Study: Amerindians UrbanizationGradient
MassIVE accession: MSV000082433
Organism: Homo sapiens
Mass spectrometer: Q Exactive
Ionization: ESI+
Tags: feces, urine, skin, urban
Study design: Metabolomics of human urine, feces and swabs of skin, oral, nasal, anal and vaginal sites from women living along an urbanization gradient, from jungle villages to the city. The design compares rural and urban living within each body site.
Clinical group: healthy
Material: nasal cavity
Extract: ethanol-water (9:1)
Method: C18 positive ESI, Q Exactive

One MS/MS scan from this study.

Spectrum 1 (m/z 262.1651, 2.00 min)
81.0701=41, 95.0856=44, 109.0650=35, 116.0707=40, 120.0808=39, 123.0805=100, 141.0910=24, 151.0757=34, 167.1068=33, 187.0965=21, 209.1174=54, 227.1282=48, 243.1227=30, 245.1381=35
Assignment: Composition C12H24NO5+; not identified further. Confidence 1.00.
